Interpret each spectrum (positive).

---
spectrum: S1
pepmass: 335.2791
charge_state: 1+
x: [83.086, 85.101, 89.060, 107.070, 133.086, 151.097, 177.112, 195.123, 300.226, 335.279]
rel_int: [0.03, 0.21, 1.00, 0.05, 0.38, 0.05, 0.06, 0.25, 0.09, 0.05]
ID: Ion C18H39O5+, likely [M+H]+ of C18H38O5; structure open. Estimated probability 0.99. RT = 614 s.
Chance of each structure for C18H38O5 [M+H]+: 2-[2-[2-(2-decoxyethoxy)ethoxy]ethoxy]ethanol, CCCCCCCCCCOCCOCCOCCOCCO (0.30) | 2-[2-[2-[2-(3-methylnonoxy)ethoxy]ethoxy]ethoxy]ethanol, CCCCCCC(C)CCOCCOCCOCCOCCO (0.07) | 2-[2-[2-[2-(8-methylnonoxy)ethoxy]ethoxy]ethoxy]ethanol, CC(C)CCCCCCCOCCOCCOCCOCCO (0.06) | 2-[2-[2-[2-(7-methylnonoxy)ethoxy]ethoxy]ethoxy]ethanol, CCC(C)CCCCCCOCCOCCOCCOCCO (0.03) | not listed (0.54)
Peak assignments: 85.101 = C6H13+ | 107.070 = C4H11O3+ | 151.097 = C6H15O4+ | 195.123 = C8H19O5+ | 335.279 = precursor

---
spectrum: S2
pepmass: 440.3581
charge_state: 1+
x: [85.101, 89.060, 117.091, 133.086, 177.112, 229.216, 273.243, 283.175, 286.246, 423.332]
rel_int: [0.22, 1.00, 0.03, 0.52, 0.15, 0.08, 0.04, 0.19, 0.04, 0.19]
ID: Ion C22H50NO7+, likely [M+NH4]+ of C22H46O7; structure open. Estimated probability 1.00. RT = 613 s.
Chance of each structure for C22H46O7 [M+NH4]+: CCCCCCCCCCOCCOCCOCCOCCOCCOCCO (0.45) | CC(C)CCCCCCCOCCOCCOCCOCCOCCOCCO (0.06) | not listed (0.49)
Peak assignments: 85.101 = C6H13+ | 89.060 = C4H9O2+ | 133.086 = C6H13O3+ | 177.112 = C8H17O4+ | 229.216 = C14H29O2+ | 283.175 = C12H27O7+ | 423.332 = C22H47O7+ (loss of NH3)

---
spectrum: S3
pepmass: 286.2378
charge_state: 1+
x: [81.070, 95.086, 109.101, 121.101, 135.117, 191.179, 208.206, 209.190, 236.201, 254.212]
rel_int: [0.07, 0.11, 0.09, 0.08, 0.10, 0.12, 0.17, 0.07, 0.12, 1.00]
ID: The ion is C16H32NO3+. Estimated probability 1.00. RT = 591 s.
Peak assignments: 81.070 = C6H9+ | 95.086 = C7H11+ | 109.101 = C8H13+ | 121.101 = C9H13+ | 135.117 = C10H15+ | 191.179 = C14H23+ (loss of C2H9NO3) | 208.206 = C14H26N+ (loss of C2H6O3) | 209.190 = C14H25O+ (loss of C2H7NO2) | 236.201 = C15H26NO+ (loss of CH6O2) | 254.212 = C15H28NO2+ (loss of CH4O)

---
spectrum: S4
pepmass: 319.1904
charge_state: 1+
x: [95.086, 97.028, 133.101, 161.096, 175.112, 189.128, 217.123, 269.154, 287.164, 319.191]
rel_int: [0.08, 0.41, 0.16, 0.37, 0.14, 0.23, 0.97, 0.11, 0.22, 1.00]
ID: The ion is C19H27O4+. Estimated probability 1.00. RT = 597 s.
Peak assignments: 95.086 = C7H11+ | 97.028 = C5H5O2+ | 133.101 = C10H13+ | 161.096 = C11H13O+ | 175.112 = C12H15O+ | 189.128 = C13H17O+ | 217.123 = C14H17O2+ | 269.154 = C18H21O2+ (loss of CH6O2) | 287.164 = C18H23O3+ (loss of CH4O) | 319.191 = precursor

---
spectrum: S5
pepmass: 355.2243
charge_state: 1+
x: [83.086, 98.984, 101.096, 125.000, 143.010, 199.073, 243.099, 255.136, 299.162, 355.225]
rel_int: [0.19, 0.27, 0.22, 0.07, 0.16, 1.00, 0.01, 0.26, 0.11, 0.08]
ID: Ion C16H36O6P+, likely [M+H]+ of C16H35O6P; structure open. Class: Organic phosphoric acids and derivatives. Estimated probability 0.99. RT = 617 s.
Chance of each structure for C16H35O6P [M+H]+: CCCCOCCOP(=O)(OCCCC)OCCOCCCC (in silico) (0.22) | not listed (0.78)
Peak assignments: 83.086 = C6H11+ | 98.984 = H4O4P+ | 101.096 = C6H13O+ | 125.000 = C2H6O4P+ | 143.010 = C2H8O5P+ | 199.073 = C6H16O5P+ | 255.136 = C10H24O5P+ | 299.162 = C12H28O6P+ (loss of C4H8) | 355.225 = precursor

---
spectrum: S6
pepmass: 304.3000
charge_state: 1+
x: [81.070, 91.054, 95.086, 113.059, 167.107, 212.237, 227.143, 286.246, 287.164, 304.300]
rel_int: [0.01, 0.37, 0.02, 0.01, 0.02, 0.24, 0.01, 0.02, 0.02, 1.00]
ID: [M]+ of C21H38N: Benzododecinium, CCCCCCCCCCCC[N+](C)(C)Cc1ccccc1, or an isomer much like it. Class: Benzene and substituted derivatives. Estimated probability 0.94. RT = 588 s.
Chance of each structure for C21H38N [M]+: Benzododecinium, CCCCCCCCCCCC[N+](C)(C)Cc1ccccc1 (0.94) | not listed (0.06)
Peak assignments: 91.054 = C7H7+ | 95.086 = C7H11+ | 212.237 = C14H30N+ (loss of C7H8) | 304.300 = precursor

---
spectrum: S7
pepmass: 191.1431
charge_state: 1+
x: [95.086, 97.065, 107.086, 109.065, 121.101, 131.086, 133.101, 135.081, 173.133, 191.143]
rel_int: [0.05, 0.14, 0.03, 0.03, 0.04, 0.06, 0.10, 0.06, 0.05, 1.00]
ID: The ion is C13H19O+. Estimated probability 1.00. RT = 560 s.
Peak assignments: 95.086 = C7H11+ (loss of C6H8O) | 97.065 = C6H9O+ (loss of C7H10) | 107.086 = C8H11+ (loss of C5H8O) | 109.065 = C7H9O+ (loss of C6H10) | 121.101 = C9H13+ (loss of C4H6O) | 131.086 = C10H11+ (loss of C3H8O) | 133.101 = C10H13+ (loss of C3H6O) | 135.081 = C9H11O+ (loss of C4H8) | 173.133 = C13H17+ (loss of H2O) | 191.143 = precursor

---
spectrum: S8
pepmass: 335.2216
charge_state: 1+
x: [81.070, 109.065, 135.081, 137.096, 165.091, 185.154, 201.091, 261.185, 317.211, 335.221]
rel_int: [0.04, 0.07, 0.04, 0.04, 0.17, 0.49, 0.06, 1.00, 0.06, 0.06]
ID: The ion is C20H31O4+. Estimated probability 1.00. RT = 574 s.
Peak assignments: 109.065 = C7H9O+ | 137.096 = C9H13O+ | 165.091 = C10H13O2+ | 185.154 = C11H21O2+ | 261.185 = C17H25O2+ (loss of C3H6O2) | 317.211 = C20H29O3+ (loss of H2O) | 335.221 = precursor

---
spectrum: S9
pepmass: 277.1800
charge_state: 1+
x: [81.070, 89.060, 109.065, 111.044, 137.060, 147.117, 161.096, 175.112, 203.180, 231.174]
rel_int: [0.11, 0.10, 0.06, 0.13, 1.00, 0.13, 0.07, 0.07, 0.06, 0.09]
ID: The ion is C17H25O3+. Estimated probability 1.00. RT = 587 s.
Peak assignments: 81.070 = C6H9+ | 109.065 = C7H9O+ | 111.044 = C6H7O2+ | 137.060 = C8H9O2+ | 147.117 = C11H15+ | 161.096 = C11H13O+ | 175.112 = C12H15O+ | 203.180 = C15H23+ (loss of C2H2O3) | 231.174 = C16H23O+ (loss of CH2O2)

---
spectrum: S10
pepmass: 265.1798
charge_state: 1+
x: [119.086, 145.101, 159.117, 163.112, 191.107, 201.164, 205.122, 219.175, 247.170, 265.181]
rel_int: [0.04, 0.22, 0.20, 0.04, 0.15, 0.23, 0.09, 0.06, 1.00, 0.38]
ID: Ion C16H25O3+, likely [M+H]+ of C16H24O3; structure open. Estimated probability 0.90. RT = 562 s.
Peak assignments: 145.101 = C11H13+ | 159.117 = C12H15+ | 191.107 = C12H15O2+ (loss of C4H10O) | 201.164 = C15H21+ (loss of CH2O2 + H2O) | 205.122 = C13H17O2+ (loss of C3H8O) | 219.175 = C15H23O+ (loss of CH2O2) | 247.170 = C16H23O2+ (loss of H2O) | 265.181 = precursor

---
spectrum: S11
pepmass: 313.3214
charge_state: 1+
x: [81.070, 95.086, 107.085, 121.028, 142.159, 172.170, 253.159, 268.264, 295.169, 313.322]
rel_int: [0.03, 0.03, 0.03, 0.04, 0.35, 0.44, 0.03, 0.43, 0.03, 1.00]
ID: Ion C19H41N2O+, likely [M+H]+ of C19H40N2O; structure open. Estimated probability 0.94. RT = 555 s.
Peak assignments: 81.070 = C6H9+ | 95.086 = C7H11+ | 107.085 = C8H11+ | 142.159 = C9H20N+ | 172.170 = C10H22NO+ | 268.264 = C17H34NO+ (loss of C2H7N) | 313.322 = precursor

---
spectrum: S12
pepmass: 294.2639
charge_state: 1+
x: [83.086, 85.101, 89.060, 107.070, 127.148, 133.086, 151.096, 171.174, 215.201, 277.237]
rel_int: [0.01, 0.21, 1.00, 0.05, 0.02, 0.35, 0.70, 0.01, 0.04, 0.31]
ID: Ion C15H36NO4+, likely [M+NH4]+ of C15H32O4; structure open. Class: Organooxygen compounds. Estimated probability 0.99. RT = 593 s.
Chance of each structure for C15H32O4 [M+NH4]+: 2-[2-(2-nonoxyethoxy)ethoxy]ethanol, CCCCCCCCCOCCOCCOCCO (0.45) | 2-[2-[2-(7-methyloctoxy)ethoxy]ethoxy]ethanol, CC(C)CCCCCCOCCOCCOCCO (0.04) | not listed (0.51)
Peak assignments: 85.101 = C6H13+ | 107.070 = C4H11O3+ | 151.096 = C6H15O4+ | 277.237 = C15H33O4+ (loss of NH3)

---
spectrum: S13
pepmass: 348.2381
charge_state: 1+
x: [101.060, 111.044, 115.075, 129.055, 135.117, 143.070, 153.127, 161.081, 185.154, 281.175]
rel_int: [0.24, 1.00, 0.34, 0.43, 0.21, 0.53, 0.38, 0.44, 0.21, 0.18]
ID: Ion C17H34NO6+, likely [M+NH4]+ of C17H30O6; structure open. Class: Fatty Acyls. Estimated probability 1.00. RT = 574 s.
Peak assignments: 101.060 = C5H9O2+ | 111.044 = C6H7O2+ | 115.075 = C6H11O2+ | 129.055 = C6H9O3+ | 135.117 = C10H15+ | 143.070 = C7H11O3+ | 153.127 = C10H17O+ | 161.081 = C7H13O4+ | 185.154 = C11H21O2+ | 281.175 = C16H25O4+ (loss of CH9NO2)

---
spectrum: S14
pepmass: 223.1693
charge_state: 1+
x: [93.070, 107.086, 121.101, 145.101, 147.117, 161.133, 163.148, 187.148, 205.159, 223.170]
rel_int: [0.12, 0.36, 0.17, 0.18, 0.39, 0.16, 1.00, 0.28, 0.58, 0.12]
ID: The ion is C14H23O2+. Estimated probability 1.00. RT = 570 s.
Peak assignments: 93.070 = C7H9+ | 107.086 = C8H11+ | 121.101 = C9H13+ | 145.101 = C11H13+ (loss of C3H10O2) | 147.117 = C11H15+ (loss of C3H8O2) | 161.133 = C12H17+ (loss of C2H6O2) | 163.148 = C12H19+ (loss of C2H4O2) | 187.148 = C14H19+ (loss of 2 H2O) | 205.159 = C14H21O+ (loss of H2O) | 223.170 = precursor

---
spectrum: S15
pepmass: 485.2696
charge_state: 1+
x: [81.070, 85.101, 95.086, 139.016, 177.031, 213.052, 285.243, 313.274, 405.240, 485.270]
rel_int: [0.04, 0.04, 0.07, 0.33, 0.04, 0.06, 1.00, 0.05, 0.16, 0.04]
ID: Not annotated. RT = 569 s

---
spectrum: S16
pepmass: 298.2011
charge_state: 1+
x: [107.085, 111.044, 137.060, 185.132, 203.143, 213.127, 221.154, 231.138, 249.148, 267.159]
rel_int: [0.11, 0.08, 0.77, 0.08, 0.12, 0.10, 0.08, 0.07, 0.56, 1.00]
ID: The ion is C16H28NO4+. Estimated probability 1.00. RT = 610 s.
Peak assignments: 107.085 = C8H11+ | 111.044 = C6H7O2+ | 137.060 = C8H9O2+ | 185.132 = C14H17+ | 203.143 = C14H19O+ (loss of C2H9NO3) | 213.127 = C15H17O+ (loss of CH11NO3) | 221.154 = C14H21O2+ (loss of C2H7NO2) | 231.138 = C15H19O2+ (loss of CH9NO2) | 249.148 = C15H21O3+ (loss of CH7NO) | 267.159 = C15H23O4+ (loss of CH5N)

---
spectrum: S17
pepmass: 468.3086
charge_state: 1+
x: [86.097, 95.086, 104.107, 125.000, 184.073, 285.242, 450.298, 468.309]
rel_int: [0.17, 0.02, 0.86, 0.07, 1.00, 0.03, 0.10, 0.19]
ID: lysophosphatidylcholine; LPC 14:0; C22H46NO7P; [M+H]+. RT = 570 s.
Peak assignments: 86.097 = C5H12N+ | 104.107 = C5H14NO+ | 125.000 = C2H6O4P+ | 184.073 = C5H15NO4P+ | 450.298 = C22H45NO6P+ (loss of H2O) | 468.309 = precursor

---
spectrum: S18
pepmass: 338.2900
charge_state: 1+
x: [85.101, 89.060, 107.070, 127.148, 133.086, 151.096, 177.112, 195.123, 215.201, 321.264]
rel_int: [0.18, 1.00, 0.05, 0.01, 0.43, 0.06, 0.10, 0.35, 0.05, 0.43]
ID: Ion C17H40NO5+, likely [M+NH4]+ of C17H36O5; structure open. Estimated probability 1.00. RT = 593 s.
Chance of each structure for C17H36O5 [M+NH4]+: 2-[2-[2-(2-nonoxyethoxy)ethoxy]ethoxy]ethanol, CCCCCCCCCOCCOCCOCCOCCO (0.34) | 2-[2-[2-[2-(7-methyloctoxy)ethoxy]ethoxy]ethoxy]ethanol, CC(C)CCCCCCOCCOCCOCCOCCO (0.06) | not listed (0.60)
Peak assignments: 85.101 = C6H13+ | 107.070 = C4H11O3+ | 151.096 = C6H15O4+ | 195.123 = C8H19O5+ | 321.264 = C17H37O5+ (loss of NH3)

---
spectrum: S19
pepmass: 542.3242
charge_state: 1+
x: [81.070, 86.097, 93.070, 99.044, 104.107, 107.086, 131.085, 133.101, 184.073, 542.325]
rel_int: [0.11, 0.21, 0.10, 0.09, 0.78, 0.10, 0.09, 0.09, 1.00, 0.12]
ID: [M+H]+ of LPC 20:5, C28H48NO7P (rule-based lipid annotation). RT = 577 s.
Peak assignments: 81.070 = C6H9+ | 86.097 = C5H12N+ | 93.070 = C7H9+ | 99.044 = C5H7O2+ | 104.107 = C5H14NO+ | 107.086 = C8H11+ | 131.085 = C10H11+ | 133.101 = C10H13+ | 184.073 = C5H15NO4P+ | 542.325 = precursor

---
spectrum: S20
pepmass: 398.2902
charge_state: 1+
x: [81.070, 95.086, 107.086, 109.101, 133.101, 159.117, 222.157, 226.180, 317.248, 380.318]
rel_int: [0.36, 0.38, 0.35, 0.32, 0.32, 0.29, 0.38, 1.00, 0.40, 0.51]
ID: The ion is C22H40NO5+. Estimated probability 0.98. RT = 592 s.
Peak assignments: 81.070 = C6H9+ | 95.086 = C7H11+ | 107.086 = C8H11+ | 109.101 = C8H13+ | 133.101 = C10H13+ | 159.117 = C12H15+ | 226.180 = C13H24NO2+ | 317.248 = C21H33O2+ (loss of CH7NO3)

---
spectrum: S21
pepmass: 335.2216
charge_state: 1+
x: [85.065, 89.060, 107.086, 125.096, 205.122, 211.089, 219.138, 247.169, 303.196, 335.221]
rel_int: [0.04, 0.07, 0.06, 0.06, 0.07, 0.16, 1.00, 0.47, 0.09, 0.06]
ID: The ion is C20H31O4+. Estimated probability 1.00. RT = 602 s.
Peak assignments: 107.086 = C8H11+ | 125.096 = C8H13O+ | 205.122 = C13H17O2+ | 219.138 = C14H19O2+ | 247.169 = C16H23O2+ (loss of C4H8O2) | 303.196 = C19H27O3+ (loss of CH4O) | 335.221 = precursor

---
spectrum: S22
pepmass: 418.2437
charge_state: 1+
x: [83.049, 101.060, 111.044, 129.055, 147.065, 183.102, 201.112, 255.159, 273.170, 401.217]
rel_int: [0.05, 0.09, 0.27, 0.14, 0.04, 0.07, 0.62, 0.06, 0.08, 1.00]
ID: The ion is C20H36NO8+. Class: Carboxylic acids and derivatives. Estimated probability 1.00. RT = 579 s.
Peak assignments: 83.049 = C5H7O+ | 101.060 = C5H9O2+ | 111.044 = C6H7O2+ | 129.055 = C6H9O3+ | 147.065 = C6H11O4+ | 183.102 = C10H15O3+ | 201.112 = C10H17O4+ | 255.159 = C14H23O4+ | 273.170 = C14H25O5+ | 401.217 = C20H33O8+ (loss of NH3)

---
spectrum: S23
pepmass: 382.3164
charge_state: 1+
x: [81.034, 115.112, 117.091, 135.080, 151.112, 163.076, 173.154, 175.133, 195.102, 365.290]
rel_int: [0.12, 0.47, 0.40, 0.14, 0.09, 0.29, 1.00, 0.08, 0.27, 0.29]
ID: Ion C19H44NO6+, likely [M+NH4]+ of C19H40O6; structure open. Class: Organooxygen compounds. Estimated probability 0.96. RT = 577 s.
Chance of each structure for C19H40O6 [M+NH4]+: 5,8,11,14-tetramethyl-4,7,10,13,16-pentaoxaicosan-2-ol, CCCCOCC(C)OCC(C)OCC(C)OCC(C)OCC(C)O (0.07) | CCCCOC(C)COC(C)COC(C)COC(C)COC(C)CO (0.04) | not listed (0.89)
Peak assignments: 81.034 = C5H5O+ | 115.112 = C7H15O+ | 117.091 = C6H13O2+ | 135.080 = C9H11O+ | 151.112 = C10H15O+ | 173.154 = C10H21O2+ | 175.133 = C9H19O3+ | 365.290 = C19H41O6+ (loss of NH3)

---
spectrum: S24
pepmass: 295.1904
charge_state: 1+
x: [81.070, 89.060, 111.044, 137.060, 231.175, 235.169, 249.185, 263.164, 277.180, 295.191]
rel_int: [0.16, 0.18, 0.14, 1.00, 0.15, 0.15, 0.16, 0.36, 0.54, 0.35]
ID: The ion is C17H27O4+. Estimated probability 1.00. RT = 596 s.
Peak assignments: 81.070 = C6H9+ | 111.044 = C6H7O2+ | 137.060 = C8H9O2+ | 231.175 = C16H23O+ (loss of CH2O2 + H2O) | 235.169 = C15H23O2+ (loss of C2H4O2) | 249.185 = C16H25O2+ (loss of CH2O2) | 263.164 = C16H23O3+ (loss of CH4O) | 277.180 = C17H25O3+ (loss of H2O) | 295.191 = precursor

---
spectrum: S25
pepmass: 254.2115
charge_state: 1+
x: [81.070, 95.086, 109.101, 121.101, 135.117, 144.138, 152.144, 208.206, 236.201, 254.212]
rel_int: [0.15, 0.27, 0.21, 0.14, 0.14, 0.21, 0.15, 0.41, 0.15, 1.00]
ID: The ion is C15H28NO2+. Estimated probability 0.99. RT = 591 s.
Peak assignments: 81.070 = C6H9+ | 95.086 = C7H11+ | 109.101 = C8H13+ | 121.101 = C9H13+ | 135.117 = C10H15+ | 144.138 = C8H18NO+ | 152.144 = C10H18N+ | 208.206 = C14H26N+ (loss of CH2O2) | 236.201 = C15H26NO+ (loss of H2O) | 254.212 = precursor

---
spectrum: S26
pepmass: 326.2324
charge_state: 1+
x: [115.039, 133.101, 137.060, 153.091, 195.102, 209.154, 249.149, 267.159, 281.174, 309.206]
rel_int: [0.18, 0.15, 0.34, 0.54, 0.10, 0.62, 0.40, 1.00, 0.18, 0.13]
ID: Ion C18H32NO4+, likely [M+NH4]+ of C18H28O4; structure open. Estimated probability 0.87. RT = 610 s.
Peak assignments: 115.039 = C5H7O3+ | 133.101 = C10H13+ | 137.060 = C8H9O2+ | 153.091 = C9H13O2+ | 195.102 = C11H15O3+ | 209.154 = C13H21O2+ | 249.149 = C15H21O3+ (loss of C3H11NO) | 267.159 = C15H23O4+ (loss of C3H9N) | 309.206 = C18H29O4+ (loss of NH3)

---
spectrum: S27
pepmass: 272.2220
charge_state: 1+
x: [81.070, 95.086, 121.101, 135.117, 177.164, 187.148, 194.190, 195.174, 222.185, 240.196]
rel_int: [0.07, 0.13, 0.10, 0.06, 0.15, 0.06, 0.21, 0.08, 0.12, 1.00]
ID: The ion is C15H30NO3+. Estimated probability 1.00. RT = 569 s.
Peak assignments: 81.070 = C6H9+ | 95.086 = C7H11+ | 121.101 = C9H13+ | 135.117 = C10H15+ | 177.164 = C13H21+ (loss of C2H9NO3) | 187.148 = C14H19+ (loss of CH11NO3) | 194.190 = C13H24N+ (loss of C2H6O3) | 195.174 = C13H23O+ (loss of C2H7NO2) | 222.185 = C14H24NO+ (loss of CH6O2) | 240.196 = C14H26NO2+ (loss of CH4O)

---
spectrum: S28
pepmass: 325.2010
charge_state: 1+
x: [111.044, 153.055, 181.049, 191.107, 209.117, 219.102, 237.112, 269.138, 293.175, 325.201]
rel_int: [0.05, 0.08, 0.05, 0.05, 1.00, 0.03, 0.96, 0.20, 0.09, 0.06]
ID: Tentative composition C18H29O5+. Estimated probability 0.84. RT = 601 s.
Peak assignments: 111.044 = C6H7O2+ | 153.055 = C8H9O3+ | 181.049 = C9H9O4+ | 191.107 = C12H15O2+ | 209.117 = C12H17O3+ | 237.112 = C13H17O4+ (loss of C5H12O) | 269.138 = C14H21O5+ (loss of C4H8) | 293.175 = C17H25O4+ (loss of CH4O) | 325.201 = precursor

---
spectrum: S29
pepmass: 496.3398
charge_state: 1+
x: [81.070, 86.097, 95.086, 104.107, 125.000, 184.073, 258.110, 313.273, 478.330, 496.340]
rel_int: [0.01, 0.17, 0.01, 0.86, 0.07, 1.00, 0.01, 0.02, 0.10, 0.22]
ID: Lipid: LPC 16:0 (C24H50NO7P, [M+H]+). RT = 604 s.
Peak assignments: 86.097 = C5H12N+ | 104.107 = C5H14NO+ | 125.000 = C2H6O4P+ | 184.073 = C5H15NO4P+ | 478.330 = C24H49NO6P+ (loss of H2O) | 496.340 = precursor

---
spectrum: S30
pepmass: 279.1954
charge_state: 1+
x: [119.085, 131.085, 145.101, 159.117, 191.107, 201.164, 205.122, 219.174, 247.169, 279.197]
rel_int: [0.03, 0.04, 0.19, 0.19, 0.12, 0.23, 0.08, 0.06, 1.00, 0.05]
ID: The ion is C17H27O3+. Estimated probability 1.00. RT = 616 s.
Peak assignments: 145.101 = C11H13+ | 159.117 = C12H15+ | 191.107 = C12H15O2+ (loss of C5H12O) | 201.164 = C15H21+ (loss of C2H6O3) | 205.122 = C13H17O2+ (loss of C4H10O) | 219.174 = C15H23O+ (loss of C2H4O2) | 247.169 = C16H23O2+ (loss of CH4O) | 279.197 = precursor

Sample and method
Source given for the study: Ocean Environmental Samples
MS platform: Q Exactive
Method: Q Exactive LC-MS
Project: 220420 PlumesBlooms EnvMetabOrbi
